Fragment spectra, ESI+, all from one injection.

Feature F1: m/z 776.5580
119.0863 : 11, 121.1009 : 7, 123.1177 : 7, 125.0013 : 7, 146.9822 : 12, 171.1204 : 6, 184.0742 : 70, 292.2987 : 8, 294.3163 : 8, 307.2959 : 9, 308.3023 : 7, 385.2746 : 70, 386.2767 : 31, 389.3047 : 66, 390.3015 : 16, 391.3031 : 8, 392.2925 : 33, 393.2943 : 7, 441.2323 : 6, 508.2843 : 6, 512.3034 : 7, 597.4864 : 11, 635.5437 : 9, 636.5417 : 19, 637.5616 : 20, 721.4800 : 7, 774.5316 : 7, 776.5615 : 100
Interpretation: Fragments: 390.3015 C24H40NO3+, 389.3047 C25H41O3+, 385.2746 C25H37O3+, 184.0742 C5H15NO4P+. The ion is C45H79NO7P+. Confidence 0.98. Retention time: 8.7 min.

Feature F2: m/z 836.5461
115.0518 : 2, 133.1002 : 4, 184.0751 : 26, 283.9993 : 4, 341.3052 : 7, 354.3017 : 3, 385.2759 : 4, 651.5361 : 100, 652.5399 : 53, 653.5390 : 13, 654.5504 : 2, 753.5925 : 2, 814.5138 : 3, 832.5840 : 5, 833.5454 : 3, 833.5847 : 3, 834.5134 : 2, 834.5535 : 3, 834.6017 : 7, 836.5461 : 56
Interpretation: PS 40:6, C46H78NO10P, [M+H]+; phosphatidylserine by its class-specific fragments. Retention time: 8.9 min.

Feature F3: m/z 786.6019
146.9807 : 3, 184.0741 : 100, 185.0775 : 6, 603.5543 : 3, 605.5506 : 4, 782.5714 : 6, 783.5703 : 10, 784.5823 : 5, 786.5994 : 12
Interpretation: Peaks explained: 605.5506 C39H73O4+, 184.0741 C5H15NO4P+. The ion is C44H85NO8P+. Confidence 1.00. Retention time: 8.9 min.

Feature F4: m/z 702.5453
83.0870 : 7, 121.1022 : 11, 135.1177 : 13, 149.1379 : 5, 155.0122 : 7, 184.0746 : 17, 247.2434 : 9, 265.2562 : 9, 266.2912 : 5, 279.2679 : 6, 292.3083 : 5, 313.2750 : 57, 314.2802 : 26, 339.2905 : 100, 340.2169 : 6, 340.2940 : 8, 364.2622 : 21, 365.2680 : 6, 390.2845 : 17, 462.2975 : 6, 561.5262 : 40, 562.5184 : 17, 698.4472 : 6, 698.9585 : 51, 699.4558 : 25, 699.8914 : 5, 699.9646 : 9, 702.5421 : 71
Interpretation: Peaks explained: 562.5184 C36H68NO3+, 561.5262 C37H69O3+, 339.2905 C21H39O3+, 313.2750 C19H37O3+, 135.1177 C10H15+, 121.1022 C9H13+. The ion is C39H77NO7P+. Confidence 0.98. Retention time: 9.7 min.

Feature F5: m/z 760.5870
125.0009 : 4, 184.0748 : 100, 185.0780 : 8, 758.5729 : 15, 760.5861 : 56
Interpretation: Lipid: PC 34:1 (C42H82NO8P, [M+H]+). Retention time: 8.4 min.

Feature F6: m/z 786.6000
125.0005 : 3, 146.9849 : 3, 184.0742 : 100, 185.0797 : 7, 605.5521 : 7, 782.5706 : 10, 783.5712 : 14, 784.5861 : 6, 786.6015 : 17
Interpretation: Peaks explained: 605.5521 C39H73O4+, 184.0742 C5H15NO4P+. The ion is C44H85NO8P+. Confidence 1.00. Retention time: 8.8 min.

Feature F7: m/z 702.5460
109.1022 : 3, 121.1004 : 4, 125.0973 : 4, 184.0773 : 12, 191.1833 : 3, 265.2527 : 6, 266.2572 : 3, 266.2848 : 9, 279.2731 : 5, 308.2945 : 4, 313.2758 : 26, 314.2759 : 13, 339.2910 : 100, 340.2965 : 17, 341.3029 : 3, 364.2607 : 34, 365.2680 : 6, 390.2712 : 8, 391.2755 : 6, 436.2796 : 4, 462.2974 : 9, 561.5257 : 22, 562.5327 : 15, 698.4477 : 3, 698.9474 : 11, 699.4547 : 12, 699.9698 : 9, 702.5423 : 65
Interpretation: Assigned ions: 561.5257 C37H69O3+, 364.2607 C18H39NO4P+, 339.2910 C21H39O3+. The ion is C39H77NO7P+. Confidence 0.98. Retention time: 9.7 min.

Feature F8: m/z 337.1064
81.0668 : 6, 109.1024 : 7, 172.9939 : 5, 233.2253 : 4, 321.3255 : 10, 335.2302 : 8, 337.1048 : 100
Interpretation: Unknown. Retention time: 9.4 min.

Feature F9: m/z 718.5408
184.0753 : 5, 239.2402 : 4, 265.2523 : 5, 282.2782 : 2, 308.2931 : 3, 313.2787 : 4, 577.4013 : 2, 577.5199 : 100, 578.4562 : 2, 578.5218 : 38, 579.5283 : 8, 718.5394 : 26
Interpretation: Fragment formulas: 577.5199 C37H69O4+, 265.2523 C18H33O+, 184.0753 C12H10NO+. The ion is C39H77NO8P+. Confidence 1.00. Retention time: 8.4 min.

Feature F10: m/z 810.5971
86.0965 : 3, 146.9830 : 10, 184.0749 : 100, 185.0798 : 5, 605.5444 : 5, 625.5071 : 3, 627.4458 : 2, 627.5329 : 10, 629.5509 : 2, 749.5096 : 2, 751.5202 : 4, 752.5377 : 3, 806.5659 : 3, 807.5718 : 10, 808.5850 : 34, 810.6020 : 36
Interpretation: Peaks explained: 627.5329 C41H71O4+, 184.0749 C12H10NO+, 146.9830 C4H4O4P+. Likely formula C46H84NO8P ([M+H]+, ion C46H85NO8P+). Confidence 0.90. Retention time: 9.6 min.

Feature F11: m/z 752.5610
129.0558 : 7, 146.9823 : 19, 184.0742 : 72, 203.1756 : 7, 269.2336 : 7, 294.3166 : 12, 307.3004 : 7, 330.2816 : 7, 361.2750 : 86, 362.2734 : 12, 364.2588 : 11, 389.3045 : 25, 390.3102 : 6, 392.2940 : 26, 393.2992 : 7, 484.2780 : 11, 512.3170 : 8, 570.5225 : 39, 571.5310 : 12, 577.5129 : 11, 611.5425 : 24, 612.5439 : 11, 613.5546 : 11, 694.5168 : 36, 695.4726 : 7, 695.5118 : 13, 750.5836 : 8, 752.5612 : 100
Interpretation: Assigned ions: 694.5168 C40H73NO6P+, 570.5225 C38H68NO2+, 361.2750 C23H37O3+, 184.0742 C5H15NO4P+. The ion is C43H79NO7P+. Confidence 0.98. Retention time: 9.3 min.

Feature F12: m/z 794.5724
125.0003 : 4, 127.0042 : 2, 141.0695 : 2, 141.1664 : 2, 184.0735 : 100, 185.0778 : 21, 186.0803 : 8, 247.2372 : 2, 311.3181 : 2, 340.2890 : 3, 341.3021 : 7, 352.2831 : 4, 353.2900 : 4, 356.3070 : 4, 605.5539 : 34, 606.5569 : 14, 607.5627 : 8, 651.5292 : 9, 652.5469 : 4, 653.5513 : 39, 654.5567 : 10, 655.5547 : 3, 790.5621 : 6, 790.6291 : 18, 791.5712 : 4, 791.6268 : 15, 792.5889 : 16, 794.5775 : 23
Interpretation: Main product ions: 607.5627 C39H75O4+, 184.0735 C5H15NO4P+. The ion is C45H81NO8P+. Confidence 0.99. Retention time: 9.6 min.

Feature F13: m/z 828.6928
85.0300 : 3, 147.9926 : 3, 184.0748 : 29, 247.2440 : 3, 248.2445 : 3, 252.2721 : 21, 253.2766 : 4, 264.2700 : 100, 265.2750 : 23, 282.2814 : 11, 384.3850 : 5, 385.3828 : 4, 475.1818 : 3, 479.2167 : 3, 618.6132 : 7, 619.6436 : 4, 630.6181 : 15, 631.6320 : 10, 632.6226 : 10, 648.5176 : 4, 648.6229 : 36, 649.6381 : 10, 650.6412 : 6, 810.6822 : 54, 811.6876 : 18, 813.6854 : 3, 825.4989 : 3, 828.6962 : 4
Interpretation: Main product ions: 810.6822 C48H92NO8+, 264.2700 C18H34N+. Likely formula C48H93NO9 ([M+H]+, ion C48H94NO9+). Confidence 0.96. Retention time: 8.6 min.
Possible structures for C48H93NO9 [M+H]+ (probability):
- CCCCCCCCCCCCCC=CC(O)C(COC1OC(CO)C(O)C(O)C1O)NC(=O)OCCCCCCCCCCCCCCCCCCCCCCC: 21%
- something else: 79%

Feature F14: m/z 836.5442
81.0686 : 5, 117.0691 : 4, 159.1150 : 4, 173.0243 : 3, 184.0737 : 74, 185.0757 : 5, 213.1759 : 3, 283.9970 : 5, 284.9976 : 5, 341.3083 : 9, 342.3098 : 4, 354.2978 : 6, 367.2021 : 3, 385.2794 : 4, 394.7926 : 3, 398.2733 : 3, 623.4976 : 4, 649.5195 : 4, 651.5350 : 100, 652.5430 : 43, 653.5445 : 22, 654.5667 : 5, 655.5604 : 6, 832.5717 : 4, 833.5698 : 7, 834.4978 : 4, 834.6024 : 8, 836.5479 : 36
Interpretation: Fragments: 652.5430 C39H75NO4P+, 354.2978 C21H40NO3+, 283.9970 C10H7NO7P+. Lipid: PS 40:6 (C46H78NO10P, [M+H]+). Retention time: 8.8 min.

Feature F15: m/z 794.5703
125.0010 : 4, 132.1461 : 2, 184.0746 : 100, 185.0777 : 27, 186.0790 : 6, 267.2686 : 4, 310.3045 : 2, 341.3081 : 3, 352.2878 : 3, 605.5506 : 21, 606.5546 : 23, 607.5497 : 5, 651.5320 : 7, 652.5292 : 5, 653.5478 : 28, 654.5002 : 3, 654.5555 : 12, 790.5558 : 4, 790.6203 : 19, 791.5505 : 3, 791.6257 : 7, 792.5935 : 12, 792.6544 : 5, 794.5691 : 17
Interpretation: Fragment formulas: 654.5555 C39H77NO4P+, 605.5506 C39H73O4+. The ion is C45H81NO8P+. Confidence 0.99. Retention time: 9.5 min.

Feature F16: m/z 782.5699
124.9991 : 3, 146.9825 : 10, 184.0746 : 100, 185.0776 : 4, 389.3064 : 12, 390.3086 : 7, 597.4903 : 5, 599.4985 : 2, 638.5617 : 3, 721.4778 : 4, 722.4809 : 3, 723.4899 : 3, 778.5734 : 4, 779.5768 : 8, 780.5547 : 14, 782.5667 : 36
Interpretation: Main product ions: 597.4903 C39H65O4+, 389.3064 C25H41O3+, 146.9825 C2H5NaO4P+. The ion is C42H82NNaO8P+. Confidence 0.97. Retention time: 8.7 min.

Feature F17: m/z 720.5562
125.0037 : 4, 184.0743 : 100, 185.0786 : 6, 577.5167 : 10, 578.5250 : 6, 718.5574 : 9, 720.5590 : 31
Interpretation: Assigned ions: 578.5250 C33H73NO4P+, 577.5167 C37H69O4+, 184.0743 C5H15NO4P+. Fragments are those of a phosphatidylcholine. Mass fits PC 31:0, C39H78NO8P, as [M+H]+. Sum composition; the individual chains are not resolved. Retention time: 9.5 min.

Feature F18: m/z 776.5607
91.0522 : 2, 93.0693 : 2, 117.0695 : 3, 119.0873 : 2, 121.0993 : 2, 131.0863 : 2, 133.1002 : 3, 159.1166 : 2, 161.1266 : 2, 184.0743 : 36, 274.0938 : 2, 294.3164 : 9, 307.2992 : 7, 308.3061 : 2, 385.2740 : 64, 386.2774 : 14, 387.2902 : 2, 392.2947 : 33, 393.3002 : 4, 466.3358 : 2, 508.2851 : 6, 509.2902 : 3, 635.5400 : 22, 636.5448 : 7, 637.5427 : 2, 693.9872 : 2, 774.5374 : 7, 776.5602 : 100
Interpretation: Peaks explained: 307.2992 C21H39O+, 294.3164 C20H40N+, 184.0743 C5H15NO4P+. The ion is C45H79NO7P+. Class: Glycerophospholipids. Confidence 1.00. Retention time: 8.2 min.

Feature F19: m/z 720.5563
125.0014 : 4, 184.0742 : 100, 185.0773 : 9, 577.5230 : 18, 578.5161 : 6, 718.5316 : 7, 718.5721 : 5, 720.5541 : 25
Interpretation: Assigned ions: 578.5161 C36H68NO4+, 577.5230 C37H69O4+, 184.0742 C5H15NO4P+. Lipid: PC 31:0 (C39H78NO8P, [M+H]+). Retention time: 9.5 min.

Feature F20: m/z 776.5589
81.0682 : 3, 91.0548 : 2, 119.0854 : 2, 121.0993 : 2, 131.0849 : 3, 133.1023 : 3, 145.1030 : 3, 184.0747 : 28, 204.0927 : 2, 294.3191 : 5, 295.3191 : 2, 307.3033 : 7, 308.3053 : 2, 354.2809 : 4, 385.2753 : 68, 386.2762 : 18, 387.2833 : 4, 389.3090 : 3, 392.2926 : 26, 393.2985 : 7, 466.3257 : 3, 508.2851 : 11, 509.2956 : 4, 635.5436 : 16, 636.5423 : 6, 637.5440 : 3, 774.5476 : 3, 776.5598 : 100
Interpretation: Fragments: 635.5436 C43H71O3+, 508.2851 C27H43NO6P+, 385.2753 C25H37O3+. The ion is C45H79NO7P+. Confidence 1.00. Retention time: 8.1 min.

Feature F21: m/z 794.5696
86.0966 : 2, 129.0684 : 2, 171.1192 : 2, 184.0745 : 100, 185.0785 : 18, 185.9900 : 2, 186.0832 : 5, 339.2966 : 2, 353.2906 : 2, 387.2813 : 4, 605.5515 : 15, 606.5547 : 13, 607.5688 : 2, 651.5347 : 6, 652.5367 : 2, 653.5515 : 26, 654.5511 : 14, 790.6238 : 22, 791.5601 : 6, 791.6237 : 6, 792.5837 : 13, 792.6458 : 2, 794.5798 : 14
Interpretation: The ion is C45H81NO8P+. Class: Glycerophospholipids. Confidence 0.99. Retention time: 9.6 min.

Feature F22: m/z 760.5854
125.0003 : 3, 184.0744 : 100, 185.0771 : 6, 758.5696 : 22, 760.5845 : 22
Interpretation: Likely formula C42H82NO8P ([M+H]+, ion C42H83NO8P+). Class: Glycerophospholipids. Confidence 0.96. Retention time: 8.7 min.

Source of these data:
Organism: Mus musculus
Mass spectrometer: Bruker impact HD (Q-TOF)
Preparation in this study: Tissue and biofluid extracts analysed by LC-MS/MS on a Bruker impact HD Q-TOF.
Material: maternal brain
Time: embryonic day 17.5
Treatment: poly(I:C) (maternal immune stimulation)
Title: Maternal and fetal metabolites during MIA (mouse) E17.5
